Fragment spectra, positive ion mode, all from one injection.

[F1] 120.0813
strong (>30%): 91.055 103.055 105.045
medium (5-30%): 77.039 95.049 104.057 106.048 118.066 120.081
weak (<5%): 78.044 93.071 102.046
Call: Composition C8H10N+; not identified further. May be an in-source fragment. Retention time: 53 s.
Fragment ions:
77.039: C6H5+
91.055: C7H7+
103.055: C8H7+
120.081: C8H10N+ (precursor)

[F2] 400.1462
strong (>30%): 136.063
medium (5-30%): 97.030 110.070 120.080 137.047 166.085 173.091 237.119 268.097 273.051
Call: No annotation. Retention time: 62 s.

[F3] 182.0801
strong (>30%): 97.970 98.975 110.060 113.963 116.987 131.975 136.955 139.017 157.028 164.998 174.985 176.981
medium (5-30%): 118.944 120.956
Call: Unknown. Retention time: 75 s.

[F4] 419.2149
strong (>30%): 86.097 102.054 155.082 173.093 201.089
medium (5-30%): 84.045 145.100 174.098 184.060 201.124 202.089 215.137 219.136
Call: Likely formula C17H30N4O8 ([M+H]+, ion C17H31N4O8+). Class: Polypeptides. Retention time: 97 s.
Ranked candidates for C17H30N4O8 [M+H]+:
0.13 CC(C)CC(NC(=O)C(CO)NC(=O)C(CCC(=O)O)NC(=O)C(C)N)C(=O)O (in silico)
0.04 CCC(C)C(NC(=O)C(CO)NC(=O)C(CCC(=O)O)NC(=O)C(C)N)C(=O)O (in silico)
0.83 something else
Fragment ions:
84.045: C4H6NO+
86.097: C5H12N+
155.082: C7H11N2O2+
173.093: C7H13N2O3+
201.089: C8H13N2O4+
201.124: C9H17N2O3+
219.136: C9H19N2O4+

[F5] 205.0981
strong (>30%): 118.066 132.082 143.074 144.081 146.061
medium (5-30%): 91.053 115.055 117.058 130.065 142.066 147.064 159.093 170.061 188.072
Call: Tryptophan, C11H12N2O2, [M+H]+, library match (level 2). SMILES NC(Cc1c[nH]c2ccccc12)C(=O)O No standard was run, so an isomer is possible. Belongs to Indoles and derivatives. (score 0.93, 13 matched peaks). Retention time: 123 s.
Fragment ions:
115.055: C9H7+
117.058: C8H7N+•
118.066: C8H8N+
130.065: C9H8N+ indolylmethyl (quinolinium)
132.082: C9H10N+
142.066: C10H8N+
143.074: C10H9N+•
144.081: C10H10N+
146.061: C9H8NO+
159.093: C10H11N2+ tryptophan immonium
170.061: C11H8NO+
188.072: C11H10NO2+

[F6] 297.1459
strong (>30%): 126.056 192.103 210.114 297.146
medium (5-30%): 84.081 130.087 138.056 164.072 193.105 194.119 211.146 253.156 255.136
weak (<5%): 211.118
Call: Likely formula C14H20N2O5 ([M+H]+, ion C14H21N2O5+). Class: Carboxylic acids and derivatives. Retention time: 141 s.
Ranked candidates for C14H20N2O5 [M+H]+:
0.07 CC(=O)NC(CCCCn1cc(O)c(=O)cc1C)C(=O)O (in silico)
0.05 CC(=O)NC(CCCCn1ccc(=O)c(O)c1C)C(=O)O (in silico)
0.04 CC(=O)NC(CCCCNCC(=O)c1ccco1)C(=O)O (in silico)
0.84 something else
Fragment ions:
84.081: C5H10N+
126.056: C6H8NO2+
130.087: C6H12NO2+
138.056: C7H8NO2+
164.072: C9H10NO2+
192.103: C11H14NO2+
194.119: C11H16NO2+
210.114: C11H16NO3+
211.146: C11H19N2O2+
253.156: C13H21N2O3+
255.136: C12H19N2O4+
297.146: C14H21N2O5+ (precursor)

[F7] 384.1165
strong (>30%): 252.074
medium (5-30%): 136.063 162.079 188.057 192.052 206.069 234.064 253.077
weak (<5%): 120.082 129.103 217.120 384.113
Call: S-N6-succinyladenosine, C14H17N5O8, [M+H]+, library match (level 2). SMILES O=C(O)CC(Nc1ncnc2c1ncn2C1OC(CO)C(O)C1O)C(=O)O. Class: Nucleosides, nucleotides, and analogues / Purine nucleosides. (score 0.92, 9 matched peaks). Retention time: 143 s.
Fragment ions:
136.063: C5H6N5+ protonated adenine
162.079: C7H8N5+
206.069: C8H8N5O2+
234.064: C9H8N5O3+
252.074: C9H10N5O4+
384.113: C14H18N5O8+ (precursor)

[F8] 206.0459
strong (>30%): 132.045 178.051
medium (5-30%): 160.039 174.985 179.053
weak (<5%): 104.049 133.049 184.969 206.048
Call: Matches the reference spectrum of xanthurenic acid. Formula C10H7NO4, ion [M+H]+, structure O=C(O)c1cc(O)c2cccc(O)c2n1. Class: Organoheterocyclic compounds > Quinolines and derivatives. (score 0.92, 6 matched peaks). Retention time: 155 s.
Fragment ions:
132.045: C8H6NO+
160.039: C9H6NO2+
178.051: C9H8NO3+
206.048: C10H8NO4+ (precursor)

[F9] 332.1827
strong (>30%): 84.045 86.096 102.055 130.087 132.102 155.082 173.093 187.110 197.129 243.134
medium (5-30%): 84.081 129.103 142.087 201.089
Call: Likely formula C14H25N3O6 ([M+H]+, ion C14H26N3O6+). Retention time: 156 s.
Ranked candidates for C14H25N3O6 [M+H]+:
0.08 Glu-Ala-Ile, CCC(C)C(NC(=O)C(C)NC(=O)C(N)CCC(=O)O)C(=O)O
0.03 Glu-Ala-Leu, CC(C)CC(NC(=O)C(C)NC(=O)C(N)CCC(=O)O)C(=O)O
0.89 something else
Fragment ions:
84.045: C4H6NO+
84.081: C5H10N+
86.096: C5H12N+
102.055: C4H8NO2+
129.103: C6H13N2O+
130.087: C6H12NO2+
132.102: C6H14NO2+
142.087: C7H12NO2+
155.082: C7H11N2O2+
173.093: C7H13N2O3+
187.110: C8H15N2O3+
197.129: C10H17N2O2+
201.089: C8H13N2O4+
243.134: C11H19N2O4+

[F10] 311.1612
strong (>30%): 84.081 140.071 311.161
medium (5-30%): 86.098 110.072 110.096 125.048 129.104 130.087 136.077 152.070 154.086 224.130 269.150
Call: Likely formula C15H22N2O5 ([M+H]+, ion C15H23N2O5+). Class: Carboxylic acids and derivatives. Retention time: 159 s.
Ranked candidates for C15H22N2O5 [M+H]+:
0.07 COc1cn(CCCCC(NC(C)=O)C(=O)O)c(C)cc1=O (in silico)
0.03 CCc1c(O)c(=O)ccn1CCCCC(NC(C)=O)C(=O)O (in silico)
0.90 something else
Fragment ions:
84.081: C5H10N+
86.098: C5H12N+
125.048: C6H7NO2+•
129.104: C6H13N2O+
130.087: C6H12NO2+
136.077: C8H10NO+
140.071: C7H10NO2+
154.086: C8H12NO2+
224.130: C12H18NO3+
269.150: C13H21N2O4+
311.161: C15H23N2O5+ (precursor)

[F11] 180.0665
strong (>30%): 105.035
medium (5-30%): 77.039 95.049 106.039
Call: Composition C9H10NO3+; not identified further. Class: Benzene and substituted derivatives. Retention time: 161 s.
Fragment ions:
77.039: C6H5+
95.049: C6H7O+
105.035: C7H5O+

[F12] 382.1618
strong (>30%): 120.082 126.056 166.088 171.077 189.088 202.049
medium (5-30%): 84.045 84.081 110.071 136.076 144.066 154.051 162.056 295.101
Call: Likely formula C17H23N3O7 ([M+H]+, ion C17H24N3O7+). Retention time: 166 s.
Ranked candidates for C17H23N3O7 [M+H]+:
0.46 Ser-Glu-Phe, NC(CO)C(=O)NC(CCC(=O)O)C(=O)NC(Cc1ccccc1)C(=O)O
0.04 Glu-Ser-Phe, NC(CCC(=O)O)C(=O)NC(CO)C(=O)NC(Cc1ccccc1)C(=O)O
0.03 Phe-Glu-Ser, NC(Cc1ccccc1)C(=O)NC(CCC(=O)O)C(=O)NC(CO)C(=O)O
0.47 something else
Fragment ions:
84.045: C4H6NO+
84.081: C5H10N+
110.071: C5H8N3+
120.082: C8H10N+
126.056: C6H8NO2+
136.076: C8H10NO+
144.066: C6H10NO3+
154.051: C7H8NO3+
162.056: C9H8NO2+
166.088: C9H12NO2+
171.077: C7H11N2O3+
189.088: C7H13N2O4+
202.049: C8H10O6+•

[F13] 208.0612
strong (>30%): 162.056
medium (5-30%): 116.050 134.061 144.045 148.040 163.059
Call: Likely formula C10H9NO4 ([M+H]+, ion C10H10NO4+). Class: Indoles and derivatives. Retention time: 167 s.
Ranked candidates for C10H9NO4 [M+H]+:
0.14 2-(7-hydroxy-2-oxo-1,3-dihydroindol-3-yl)acetic acid, O=C(O)CC1C(=O)Nc2c(O)cccc21
0.05 2-(6-hydroxy-2-oxo-1,3-dihydroindol-3-yl)acetic acid, O=C(O)CC1C(=O)Nc2cc(O)ccc21
0.03 2-(5-hydroxy-2-oxo-1,3-dihydroindol-3-yl)acetic acid, O=C(O)CC1C(=O)Nc2ccc(O)cc21 (in silico)
0.78 something else
Fragment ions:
116.050: C8H6N+
134.061: C8H8NO+
144.045: C9H6NO+
148.040: C8H6NO2+
162.056: C9H8NO2+

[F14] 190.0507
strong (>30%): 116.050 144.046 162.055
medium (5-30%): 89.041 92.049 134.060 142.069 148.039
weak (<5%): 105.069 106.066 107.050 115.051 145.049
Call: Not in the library, but it fragments like 3-Cyano-7-hydroxycoumarin (N#Cc1cc2ccc(O)cc2oc1=O) offset by +2.0157 = +H2. Likely C10H7NO3, observed as [M+H]+. The link is tentative. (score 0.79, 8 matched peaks). Retention time: 169 s.
Fragment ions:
106.066: C7H8N+
107.050: C7H7O+
116.050: C8H6N+
134.060: C8H8NO+
144.046: C9H6NO+
162.055: C9H8NO2+

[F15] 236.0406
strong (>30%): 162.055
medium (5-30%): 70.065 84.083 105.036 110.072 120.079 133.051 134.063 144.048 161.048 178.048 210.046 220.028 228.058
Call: Unknown. Retention time: 170 s.

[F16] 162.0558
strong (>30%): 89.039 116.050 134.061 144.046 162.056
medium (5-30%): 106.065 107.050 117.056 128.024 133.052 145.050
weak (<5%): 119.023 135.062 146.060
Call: Composition C9H8NO2+; not identified further. Class: Quinolines and derivatives. May be an in-source fragment. Retention time: 171 s.
Fragment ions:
89.039: C7H5+
106.065: C7H8N+
107.050: C7H7O+
116.050: C8H6N+
133.052: C8H7NO+•
134.061: C8H8NO+
144.046: C9H6NO+
162.056: C9H8NO2+ (precursor)

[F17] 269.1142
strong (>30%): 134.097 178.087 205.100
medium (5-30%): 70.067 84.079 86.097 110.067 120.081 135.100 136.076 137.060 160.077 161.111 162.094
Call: Composition C12H17N2O5+; not identified further. Class: Carboxylic acids and derivatives. Retention time: 176 s.
Fragment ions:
86.097: C5H12N+
120.081: C8H10N+
134.097: C9H12N+
136.076: C8H10NO+
137.060: C8H9O2+
160.077: C10H10NO+
178.087: C10H12NO2+

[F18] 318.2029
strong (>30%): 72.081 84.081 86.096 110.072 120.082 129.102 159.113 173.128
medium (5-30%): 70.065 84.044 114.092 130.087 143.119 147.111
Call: Likely formula C14H27N3O5 ([M+H]+, ion C14H28N3O5+). Class: Carboxylic acids and derivatives. Retention time: 178 s.
Ranked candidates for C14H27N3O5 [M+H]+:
0.06 Ser-Val-Ile, CCC(C)C(NC(=O)C(NC(=O)C(N)CO)C(C)C)C(=O)O
0.04 Ser-Val-Leu, CC(C)CC(NC(=O)C(NC(=O)C(N)CO)C(C)C)C(=O)O
0.03 Ser-Leu-Val, CC(C)CC(NC(=O)C(N)CO)C(=O)NC(C(=O)O)C(C)C
0.87 something else
Fragment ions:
70.065: C4H8N+
72.081: C4H10N+
84.044: C4H6NO+
84.081: C5H10N+
86.096: C5H12N+
110.072: C5H8N3+
114.092: C6H12NO+
120.082: C8H10N+
129.102: C6H13N2O+
130.087: C6H12NO2+
143.119: C7H15N2O+
159.113: C7H15N2O2+

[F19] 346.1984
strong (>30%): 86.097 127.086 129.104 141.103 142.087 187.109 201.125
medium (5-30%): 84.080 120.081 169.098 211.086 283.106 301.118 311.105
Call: Likely formula C15H27N3O6 ([M+H]+, ion C15H28N3O6+). Retention time: 183 s.
Fragment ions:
86.097: C5H12N+
120.081: C8H10N+
129.104: C6H13N2O+
141.103: C7H13N2O+
142.087: C7H12NO2+
169.098: C8H13N2O2+
187.109: C8H15N2O3+
201.125: C9H17N2O3+
211.086: C10H13NO4+•

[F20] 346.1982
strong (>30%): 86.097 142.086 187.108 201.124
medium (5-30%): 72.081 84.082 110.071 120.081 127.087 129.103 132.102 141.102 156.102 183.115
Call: Likely formula C15H27N3O6 ([M+H]+, ion C15H28N3O6+). Retention time: 186 s.
Fragment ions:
72.081: C4H10N+
84.082: C5H10N+
86.097: C5H12N+
110.071: C5H8N3+
120.081: C8H10N+
127.087: C6H11N2O+
129.103: C6H13N2O+
132.102: C6H14NO2+
141.102: C7H13N2O+
142.086: C7H12NO2+
156.102: C8H14NO2+
183.115: C9H15N2O2+
187.108: C8H15N2O3+
201.124: C9H17N2O3+

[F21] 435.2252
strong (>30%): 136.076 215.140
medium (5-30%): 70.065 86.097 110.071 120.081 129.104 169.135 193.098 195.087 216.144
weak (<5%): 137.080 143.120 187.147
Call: Likely formula C21H30N4O6 ([M+H]+, ion C21H31N4O6+). Retention time: 187 s.
Ranked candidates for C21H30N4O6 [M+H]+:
0.14 CC(C)C(NC(=O)C1CCCN1C(=O)C(Cc1ccc(O)cc1)NC(=O)CN)C(=O)O (in silico)
0.07 CC(C)C(NC(=O)C1CCCN1C(=O)CNC(=O)C(N)Cc1ccc(O)cc1)C(=O)O (in silico)
0.79 something else
Fragment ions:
70.065: C4H8N+
86.097: C5H12N+
120.081: C8H10N+
129.104: C6H13N2O+
136.076: C8H10NO+
143.120: C7H15N2O+
169.135: C9H17N2O+
193.098: C10H13N2O2+
195.087: C7H15O6+
215.140: C10H19N2O3+

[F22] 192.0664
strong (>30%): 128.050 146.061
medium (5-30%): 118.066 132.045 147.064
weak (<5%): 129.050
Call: Putatively (2-oxo-2,3-dihydro-1H-indol-3-yl)acetic acid (C10H9NO3, [M+H]+): c1cccc2c1N=C(O)C2CC(=O)O The isomer 2-oxo-1,2,3,4-tetrahydroquinoline-4-carboxylic acid (O=C1CC(C(=O)O)c2ccccc2N1) fits about as well. (Organoheterocyclic compounds > Indoles and derivatives). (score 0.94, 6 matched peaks). Retention time: 192 s.
Fragment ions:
118.066: C8H8N+
128.050: C9H6N+
132.045: C8H6NO+
146.061: C9H8NO+

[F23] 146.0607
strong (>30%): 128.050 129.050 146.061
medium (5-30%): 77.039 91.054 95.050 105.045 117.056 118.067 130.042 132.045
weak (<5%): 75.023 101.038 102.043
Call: Composition C9H8NO+; not identified further. May be an in-source fragment. Retention time: 192 s.
Fragment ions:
77.039: C6H5+
91.054: C7H7+
128.050: C9H6N+
132.045: C8H6NO+
146.061: C9H8NO+ (precursor)

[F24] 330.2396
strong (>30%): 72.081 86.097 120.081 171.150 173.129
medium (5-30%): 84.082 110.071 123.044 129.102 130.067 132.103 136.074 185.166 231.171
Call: Likely formula C16H31N3O4 ([M+H]+, ion C16H32N3O4+). Retention time: 198 s.
Ranked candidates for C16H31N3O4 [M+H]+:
0.30 Val-Val-Ile, CCC(C)C(NC(=O)C(NC(=O)C(N)C(C)C)C(C)C)C(=O)O
0.09 Val-Val-Leu, CC(C)CC(NC(=O)C(NC(=O)C(N)C(C)C)C(C)C)C(=O)O
0.61 something else
Fragment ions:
72.081: C4H10N+
84.082: C5H10N+
86.097: C5H12N+
120.081: C8H10N+
123.044: C7H7O2+
129.102: C6H13N2O+
130.067: C9H8N+
132.103: C6H14NO2+
171.150: C9H19N2O+
173.129: C8H17N2O2+
185.166: C10H21N2O+
231.171: C11H23N2O3+

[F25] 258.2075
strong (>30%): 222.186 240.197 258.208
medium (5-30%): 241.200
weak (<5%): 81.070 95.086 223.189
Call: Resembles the [M+H]+ spectrum of swainsonine (OC1CN2CCCC(O)C2C1O, m/z 174.1125); the precursor differs by +C6H12. Ion C14H28NO3+, neutral C14H27NO3. Treat the relationship as a lead only. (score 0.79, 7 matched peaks). Retention time: 202 s.
Fragment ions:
81.070: C6H9+
222.186: C14H24NO+
240.197: C14H26NO2+
258.208: C14H28NO3+ (precursor)

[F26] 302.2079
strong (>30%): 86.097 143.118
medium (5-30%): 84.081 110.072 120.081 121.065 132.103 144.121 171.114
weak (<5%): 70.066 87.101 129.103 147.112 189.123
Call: Likely formula C14H27N3O4 ([M+H]+, ion C14H28N3O4+). Retention time: 203 s.
Ranked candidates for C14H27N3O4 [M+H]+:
0.17 Gly-Ile-Ile, CCC(C)C(NC(=O)C(NC(=O)CN)C(C)CC)C(=O)O
0.05 Gly-Leu-Ile, CCC(C)C(NC(=O)C(CC(C)C)NC(=O)CN)C(=O)O
0.04 Gly-Ile-Leu, CCC(C)C(NC(=O)CN)C(=O)NC(CC(C)C)C(=O)O
0.74 something else
Fragment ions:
70.066: C4H8N+
84.081: C5H10N+
86.097: C5H12N+
110.072: C5H8N3+
120.081: C8H10N+
121.065: C8H9O+
132.103: C6H14NO2+
143.118: C7H15N2O+
171.114: C8H15N2O2+

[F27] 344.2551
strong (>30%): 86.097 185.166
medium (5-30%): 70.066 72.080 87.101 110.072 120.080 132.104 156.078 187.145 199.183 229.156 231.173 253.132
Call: Likely formula C17H33N3O4 ([M+H]+, ion C17H34N3O4+). Retention time: 211 s.
Fragment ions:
70.066: C4H8N+
72.080: C4H10N+
86.097: C5H12N+
110.072: C5H8N3+
132.104: C6H14NO2+
156.078: C6H10N3O2+
185.166: C10H21N2O+
187.145: C9H19N2O2+
229.156: C11H21N2O3+

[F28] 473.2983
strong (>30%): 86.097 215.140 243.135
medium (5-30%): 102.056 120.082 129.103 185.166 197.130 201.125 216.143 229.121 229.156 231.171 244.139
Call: Likely formula C22H40N4O7 ([M+H]+, ion C22H41N4O7+). Retention time: 221 s.
Fragment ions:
86.097: C5H12N+
102.056: C4H8NO2+
120.082: C8H10N+
129.103: C6H13N2O+
185.166: C10H21N2O+
197.130: C10H17N2O2+
201.125: C9H17N2O3+
215.140: C10H19N2O3+
229.121: C13H15N3O+•
229.156: C11H21N2O3+
231.171: C11H23N2O3+
243.135: C11H19N2O4+

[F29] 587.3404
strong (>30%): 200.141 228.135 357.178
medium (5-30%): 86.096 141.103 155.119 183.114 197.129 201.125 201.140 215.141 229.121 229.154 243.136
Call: Likely formula C26H46N6O9 ([M+H]+, ion C26H47N6O9+). Class: Carboxylic acids and derivatives. Retention time: 226 s.
Fragment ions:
86.096: C5H12N+
141.103: C7H13N2O+
155.119: C8H15N2O+
183.114: C9H15N2O2+
197.129: C10H17N2O2+
200.141: C9H18N3O2+
201.125: C9H17N2O3+
201.140: C13H17N2+
215.141: C10H19N2O3+
228.135: C10H18N3O3+
229.121: C11H13N6+
357.178: C15H25N4O6+

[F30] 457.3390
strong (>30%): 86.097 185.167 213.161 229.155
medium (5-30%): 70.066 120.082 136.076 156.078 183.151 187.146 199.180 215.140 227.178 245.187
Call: Likely formula C23H44N4O5 ([M+H]+, ion C23H45N4O5+). Retention time: 242 s.
Fragment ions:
70.066: C4H8N+
86.097: C5H12N+
120.082: C8H10N+
136.076: C8H10NO+
156.078: C6H10N3O2+
183.151: C10H19N2O+
185.167: C10H21N2O+
187.146: C9H19N2O2+
213.161: C11H21N2O2+
215.140: C10H19N2O3+
227.178: C12H23N2O2+
229.155: C11H21N2O3+
245.187: C12H25N2O3+

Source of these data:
Species: Mus musculus
MS platform: maXis
Preparation in this study: C18 reversed-phase UHPLC on a Bruker maXis Impact, positive polarity LC-MS/MS.
Study design: Mouse samples analysed by C18 reversed-phase LC-MS/MS in 96-well plate format as part of a SEED project.
Method: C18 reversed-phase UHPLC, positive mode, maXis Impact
Data set: SEED - select analysis files
